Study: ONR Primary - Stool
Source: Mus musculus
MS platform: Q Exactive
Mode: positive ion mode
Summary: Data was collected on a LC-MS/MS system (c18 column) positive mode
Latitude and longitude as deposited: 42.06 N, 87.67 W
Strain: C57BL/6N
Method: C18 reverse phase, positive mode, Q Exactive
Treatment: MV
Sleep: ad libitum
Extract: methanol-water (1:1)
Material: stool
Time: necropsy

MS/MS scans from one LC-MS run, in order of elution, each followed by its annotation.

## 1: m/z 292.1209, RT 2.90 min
    71.0858(16) = C5H11+
    76.0218(13) = C2H6NS+
    99.0440(15) = C5H7O2+
    99.0804(40) = C6H11O+
    107.0855(25) = C8H11+
    122.0270(100) = C3H8NO2S+
    132.0114(16) = C4H6NO2S+
    135.0803(29) = C9H11O+
    153.0910(26) = C9H13O2+
    171.1015(39) = C9H15O3+
    203.0735(52) = C9H15O3S+ (C3H7NO2 lost)
    228.1062(11)
    274.1108(19) = C12H20NO4S+ (H2O lost)
    292.1217(14) = C12H22NO5S+ precursor
Result: Likely formula C12H21NO5S ([M+H]+, ion C12H22NO5S+). Likely class: Carboxylic acids and derivatives.

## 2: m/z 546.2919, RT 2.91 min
    70.0654(100) = C4H8N+
    72.0814(5) = C4H10N+
    86.0964(14) = C5H12N+
    120.0809(25) = C8H10N+
    157.0969(16) = C7H13N2O2+
    185.0919(26) = C8H13N2O3+
    215.1391(89) = C10H19N2O3+
    216.1431(3)
    217.1335(23) = C13H17N2O+
    245.1280(15) = C14H17N2O2+
    302.1719(10) = C13H24N3O5+
    332.1599(14) = C17H22N3O4+
    399.2240(5) = C18H31N4O6+
    546.2931(8) = C27H40N5O7+ precursor
Result: Likely formula C27H39N5O7 ([M+H]+, ion C27H40N5O7+).
Candidates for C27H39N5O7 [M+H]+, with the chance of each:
  CC(C)C(NC(=O)C1CCCN1C(=O)C(CO)NC(=O)C1CCCN1C(=O)C(N)Cc1ccccc1)C(=O)O (in silico): 0.22
  none of these: 0.78

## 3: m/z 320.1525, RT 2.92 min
    76.0218(14) = C2H6NS+
    86.0966(11) = C5H12N+
    122.0270(100) = C3H8NO2S+
    135.1167(32) = C10H15+
    153.1274(30) = C10H17O+
    163.1121(12) = C11H15O+
    181.1222(60) = C11H17O2+
    199.1333(11) = C11H19O3+
    213.0939(33) = C11H17O2S+
    229.0885(23) = C11H17O3S+ (C3H9NO2 lost)
    231.1047(59) = C11H19O3S+ (C3H7NO2 lost)
    259.1076(12)
    274.1516(10)
    320.1525(27) = C14H26NO5S+ precursor
Result: Likely formula C14H25NO5S ([M+H]+, ion C14H26NO5S+).
Candidates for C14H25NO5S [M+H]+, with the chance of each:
  NC(CSC(CC=O)CCCCCCCC(=O)O)C(=O)O (in silico): 0.08
  NC(CSCCC(=O)CCCCCCCC(=O)O)C(=O)O (in silico): 0.05
  none of these: 0.87

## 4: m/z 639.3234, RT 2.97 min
    86.0965(36) = C5H12N+
    116.0705(100) = C5H10NO2+
    120.0807(66) = C8H10N+
    187.1441(28) = C9H19N2O2+
    221.1283(27) = C12H17N2O2+
    251.1387(39) = C13H19N2O3+
    263.1386(92) = C14H19N2O3+
    265.1543(58) = C14H21N2O3+
    279.1334(35) = C14H19N2O4+
    293.1489(29) = C15H21N2O4+
    295.1646(77) = C15H23N2O4+
    313.1750(40) = C15H25N2O5+
    323.1596(45) = C16H23N2O5+
    331.1859(26) = C15H27N2O6+
Result: Likely formula C30H46N4O11 ([M+H]+, ion C30H47N4O11+).
Candidates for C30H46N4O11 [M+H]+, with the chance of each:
  CC(C)CC(NC(=O)C(NCC(=O)C(O)C(O)C(O)CO)C(C)O)C(=O)NC(Cc1ccccc1)C(=O)N1CCCC1C(=O)O (in silico): 0.18
  none of these: 0.82

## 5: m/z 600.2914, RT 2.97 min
    84.0809(13) = C5H10N+
    111.0440(12) = C6H7O2+
    147.0439(100) = C9H7O2+
    150.0913(46) = C9H12NO+
    180.1018(57) = C10H14NO2+
    198.1126(17) = C10H16NO3+
    204.1018(98) = C12H14NO2+
    216.1224(21) = C10H18NO4+
    273.1597(22) = C16H21N2O2+
    275.1746(24) = C16H23N2O2+
    370.2112(13) = C21H28N3O3+
    400.2230(12) = C22H30N3O4+
    516.2489(22) = C30H34N3O5+ (CH8O4 lost)
    546.2585(17) = C31H36N3O6+ (3 H2O lost)
Result: Likely formula C31H41N3O9 ([M+H]+, ion C31H42N3O9+).
Candidates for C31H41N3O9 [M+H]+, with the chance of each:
  O=C(C=Cc1ccc(O)cc1)NCCCN(CCCCNCC(=O)C(O)C(O)C(O)CO)C(=O)C=Cc1ccc(O)cc1 (in silico): 0.14
  none of these: 0.86

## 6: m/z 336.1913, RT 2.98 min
    70.0654(11) = C4H8N+
    72.0811(5) = C4H10N+
    84.0808(10) = C5H10N+
    86.0965(22) = C5H12N+
    120.0807(100) = C8H10N+
    121.0843(3)
    130.0861(5) = C6H12NO2+
    132.1019(8) = C6H14NO2+
    136.0618(3)
    143.1179(7) = C7H15N2O+
    146.0598(14) = C9H8NO+
    177.1021(28) = C10H13N2O+
    189.1233(8) = C8H17N2O3+
    205.0970(11) = C11H13N2O2+
Result: Likely formula C17H25N3O4 ([M+H]+, ion C17H26N3O4+).
Candidates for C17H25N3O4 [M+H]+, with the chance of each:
  Gly-Phe-Leu, CC(C)CC(NC(=O)C(Cc1ccccc1)NC(=O)CN)C(=O)O: 0.20
  Gly-Phe-Ile, CCC(C)C(NC(=O)C(Cc1ccccc1)NC(=O)CN)C(=O)O: 0.06
  Phe-Gly-Leu, CC(C)CC(NC(=O)CNC(=O)C(N)Cc1ccccc1)C(=O)O: 0.03
  none of these: 0.71

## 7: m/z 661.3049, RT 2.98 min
    70.0656(18) = C4H8N+
    188.0682(28) = C9H11NNaO2+
    301.1516(34)
    312.1686(17) = C16H23N3NaO2+
    358.1735(38) = C17H25N3NaO4+
    398.2049(48) = C20H29N3NaO4+
    400.1829(21) = C19H27N3NaO5+
    453.2103(15)
    455.2256(46)
    497.2366(47)
    499.2529(29) = C24H36N4NaO6+
    541.2661(17)
    617.2812(19)
    661.3050(100) = C30H46N4NaO11+ precursor
Result: Likely formula C30H46N4O11 ([M+Na]+, ion C30H46N4NaO11+).
Candidates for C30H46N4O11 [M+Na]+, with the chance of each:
  CC(C)CC(NC(=O)C(NCC(=O)C(O)C(O)C(O)CO)C(C)O)C(=O)NC(Cc1ccccc1)C(=O)N1CCCC1C(=O)O (in silico): 0.15
  none of these: 0.85

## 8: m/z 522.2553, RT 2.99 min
    70.0655(63) = C4H8N+
    83.0606(26) = C4H7N2+
    84.0444(28) = C4H6NO+
    86.0965(92) = C5H12N+
    88.0394(30) = C3H6NO2+
    120.0807(100) = C8H10N+
    129.0659(21) = C5H9N2O2+
    166.0862(51) = C9H12NO2+
    196.1443(90) = C10H18N3O+
    197.1286(85) = C10H17N2O2+
    214.1548(66) = C10H20N3O2+
    224.1395(28) = C11H18N3O2+
    225.1232(33) = C11H17N2O3+
    281.1128(28) = C13H17N2O5+
Result: Likely formula C24H35N5O8 ([M+H]+, ion C24H36N5O8+). Likely class: Polypeptides.
Candidates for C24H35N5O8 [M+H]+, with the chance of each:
  CC(C)CC(NC(=O)C(N)CCC(N)=O)C(=O)NC(CC(=O)O)C(=O)NC(Cc1ccccc1)C(=O)O (in silico): 0.15
  CCC(C)C(NC(=O)C(N)CCC(N)=O)C(=O)NC(CC(=O)O)C(=O)NC(Cc1ccccc1)C(=O)O (in silico): 0.05
  none of these: 0.80

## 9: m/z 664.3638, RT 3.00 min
    70.0655(48) = C4H8N+
    72.0809(8) = C4H10N+
    84.0445(9) = C4H6NO+
    86.0965(26) = C5H12N+
    101.0708(8) = C4H9N2O+
    120.0812(8) = C8H10N+
    129.1022(7) = C6H13N2O+
    183.1125(8) = C9H15N2O2+
    229.1554(9)
    255.0652(100)
    337.1848(9)
    647.3403(7)
    651.5225(6)
    664.3636(46) = C29H51N7NaO9+ precursor
Result: Likely formula C29H51N7O9 ([M+Na]+, ion C29H51N7NaO9+). This ion alone may not settle the call.

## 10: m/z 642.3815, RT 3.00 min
    70.0654(77) = C4H8N+
    74.0605(27) = C3H8NO+
    86.0964(82) = C5H12N+
    101.0710(37) = C4H9N2O+
    187.1076(100) = C8H15N2O3+
    187.1441(34) = C9H19N2O2+
    196.1442(44) = C10H18N3O+
    197.1283(39) = C10H17N2O2+
    214.1553(36) = C10H20N3O2+
    225.1231(29) = C11H17N2O3+
    242.1503(56) = C11H20N3O3+
    325.1881(68)
    343.1997(40)
    438.2714(29)
Result: Likely formula C29H51N7O9 ([M+H]+, ion C29H52N7O9+). Likely class: Carboxylic acids and derivatives.

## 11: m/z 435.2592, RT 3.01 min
    70.0654(5) = C4H8N+
    72.0810(46) = C4H10N+
    86.0965(54) = C5H12N+
    88.0395(6) = C3H6NO2+
    110.0713(3)
    120.0807(100) = C8H10N+
    121.0841(3)
    185.1648(57) = C10H21N2O+
    213.1597(23) = C11H21N2O2+
    223.1077(53) = C11H15N2O3+
    224.1104(3)
    233.1653(5) = C14H21N2O+
    261.1595(3)
    435.2560(6) = C22H35N4O5+ precursor
Result: Likely formula C22H34N4O5 ([M+H]+, ion C22H35N4O5+).
Candidates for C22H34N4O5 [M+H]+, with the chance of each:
  CC(C)CC(NC(=O)C(N)C(C)C)C(=O)NC(Cc1ccccc1)C(=O)NCC(=O)O (in silico): 0.12
  CCC(C)C(NC(=O)C(N)C(C)C)C(=O)NC(Cc1ccccc1)C(=O)NCC(=O)O (in silico): 0.03
  none of these: 0.85

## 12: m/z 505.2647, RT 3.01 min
    70.0654(89) = C4H8N+
    72.0811(3)
    85.0287(2)
    86.0965(23) = C5H12N+
    120.0807(44) = C8H10N+
    159.0920(3)
    173.0923(15) = C7H13N2O3+
    183.1496(2)
    229.1546(100) = C11H21N2O3+
    249.1235(8) = C13H17N2O3+
    251.0915(8) = C13H15O5+
    255.0649(56) = C15H11O4+
    256.0683(71) = C10H12N2O6+•
    257.0707(42) = C17H9N2O+
Result: Composition C25H37N4O7+; not identified further.

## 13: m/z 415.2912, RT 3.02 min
    55.0547(3)
    72.0811(100) = C4H10N+
    86.0965(64) = C5H12N+
    132.1018(9) = C6H14NO2+
    157.1336(82) = C8H17N2O+
    158.1372(3)
    185.1284(66) = C9H17N2O2+
    185.1639(9) = C10H21N2O+
    186.1317(3)
    213.1585(3)
    231.1702(46) = C11H23N2O3+
    232.1739(3)
    239.1752(5) = C13H23N2O2+
    284.1962(9) = C14H26N3O3+
Result: Likely formula C20H38N4O5 ([M+H]+, ion C20H39N4O5+).
Candidates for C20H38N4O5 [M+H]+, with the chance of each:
  CCC(C)C(NC(=O)C(NC(=O)C(NC(=O)C(C)N)C(C)CC)C(C)C)C(=O)O (in silico): 0.07
  CCC(C)C(NC(=O)C(C)N)C(=O)NC(C(=O)NC(CC(C)C)C(=O)O)C(C)C (in silico): 0.03
  none of these: 0.90

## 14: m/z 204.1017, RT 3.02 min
    70.0655(3)
    84.0444(7) = C4H6NO+
    86.0964(3)
    120.0807(2)
    126.0548(7) = C6H8NO2+ (C6H6 lost)
    138.0548(9) = C7H8NO2+ (C5H6 lost)
    144.0656(3)
    147.0439(97) = C9H7O2+ (C3H7N lost)
    148.0470(4)
    204.1019(100) = C12H14NO2+ precursor
Result: Composition C12H14NO2+; not identified further.

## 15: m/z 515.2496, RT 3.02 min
    70.0654(47) = C4H8N+
    72.0811(22) = C4H10N+
    86.0965(61) = C5H12N+
    87.0553(15) = C3H7N2O+
    110.0715(6) = C5H8N3+
    116.0708(13) = C5H10NO2+
    120.0807(100) = C8H10N+
    121.0838(6)
    136.0756(23) = C8H10NO+
    223.1081(49) = C11H15N2O3+
    229.1552(13) = C11H21N2O3+
    251.1035(13) = C12H15N2O4+
    265.1551(25) = C14H21N2O3+
    302.1506(12) = C16H20N3O3+
Result: Likely formula C26H34N4O7 ([M+H]+, ion C26H35N4O7+). Likely class: Polypeptides.
Candidates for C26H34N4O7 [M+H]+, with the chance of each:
  CC(C)C(NC(=O)C(Cc1ccccc1)NC(=O)C(CO)NC(=O)C(N)Cc1ccc(O)cc1)C(=O)O (in silico): 0.07
  CC(C)C(NC(=O)C(Cc1ccccc1)NC(=O)C(Cc1ccc(O)cc1)NC(=O)C(N)CO)C(=O)O (in silico): 0.05
  none of these: 0.88

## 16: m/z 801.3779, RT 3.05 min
    84.0443(11) = C4H6NO+
    84.0807(9) = C5H10N+
    86.0964(92) = C5H12N+
    101.0710(10) = C4H9N2O+
    120.0807(65) = C8H10N+
    131.1180(9) = C6H15N2O+
    136.0758(52) = C8H10NO+
    168.0766(7) = C7H10N3O2+
    223.1074(100) = C11H15N2O3+
    242.1498(33) = C11H20N3O3+
    251.1025(73) = C12H15N2O4+
    316.1295(9)
    364.1882(8) = C19H22N7O+
    673.3201(7)
Result: Likely formula C37H52N8O12 ([M+H]+, ion C37H53N8O12+).
Candidates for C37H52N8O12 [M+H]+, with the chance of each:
  CC(C)CC(NC(=O)C(Cc1ccc(O)cc1)NC(=O)C(N)CO)C(=O)NC(CCC(N)=O)C(=O)NCC(=O)NC(Cc1ccccc1)C(=O)NC(CO)C(=O)O (in silico): 0.22
  none of these: 0.78

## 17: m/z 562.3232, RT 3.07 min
    70.0654(70) = C4H8N+
    72.0813(10) = C4H10N+
    86.0965(41) = C5H12N+
    101.0709(6) = C4H9N2O+
    120.0808(22) = C8H10N+
    157.0973(18) = C7H13N2O2+
    185.0919(21) = C8H13N2O3+
    187.1078(14) = C8H15N2O3+
    215.1389(100) = C10H19N2O3+
    228.1358(13)
    233.1653(15) = C14H21N2O+
    261.1612(13)
    284.1604(6) = C13H22N3O4+
    302.1708(33) = C13H24N3O5+
Result: Composition C28H44N5O7+; not identified further.

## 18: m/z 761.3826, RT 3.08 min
    70.0654(42) = C4H8N+
    84.0445(35) = C4H6NO+
    86.0965(100) = C5H12N+
    101.0710(53) = C4H9N2O+
    120.0807(42) = C8H10N+
    173.0921(71) = C7H13N2O3+
    212.1032(23) = C9H14N3O3+
    230.1134(20) = C9H16N3O4+
    240.0976(35) = C10H14N3O4+
    258.1085(42) = C10H16N3O5+
    354.1666(35)
    371.1936(26)
    425.2040(21)
    442.2316(22)
Result: Likely formula C35H52N8O11 ([M+H]+, ion C35H53N8O11+).

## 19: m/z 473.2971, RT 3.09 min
    70.0654(37) = C4H8N+
    72.0811(20) = C4H10N+
    84.0809(10) = C5H10N+
    86.0965(100) = C5H12N+
    110.0713(7) = C5H8N3+
    143.1182(4)
    171.1136(12) = C8H15N2O2+
    185.1649(16) = C10H21N2O+
    189.1238(8) = C8H17N2O3+
    197.1284(14) = C10H17N2O2+
    213.1603(11) = C11H21N2O2+
    215.1393(9) = C10H19N2O3+
    243.1332(20) = C11H19N2O4+
    247.1113(12) = C18H15O+
Result: Likely formula C22H40N4O7 ([M+H]+, ion C22H41N4O7+).

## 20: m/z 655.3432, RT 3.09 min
    70.0655(30) = C4H8N+
    72.0809(7) = C4H10N+
    86.0967(12) = C5H12N+
    120.0803(10) = C8H10N+
    127.1377(5)
    136.0764(6) = C8H10NO+
    331.0810(49)
    336.1886(7)
    358.1366(34)
    411.1996(27)
    457.2045(61)
    510.2683(11) = C25H37N5NaO5+
    556.2773(45) = C28H38N5O7+ (C3H10NNaO lost)
    655.3399(100) = C31H48N6NaO8+ precursor
Result: Likely formula C31H48N6O8 ([M+Na]+, ion C31H48N6NaO8+).
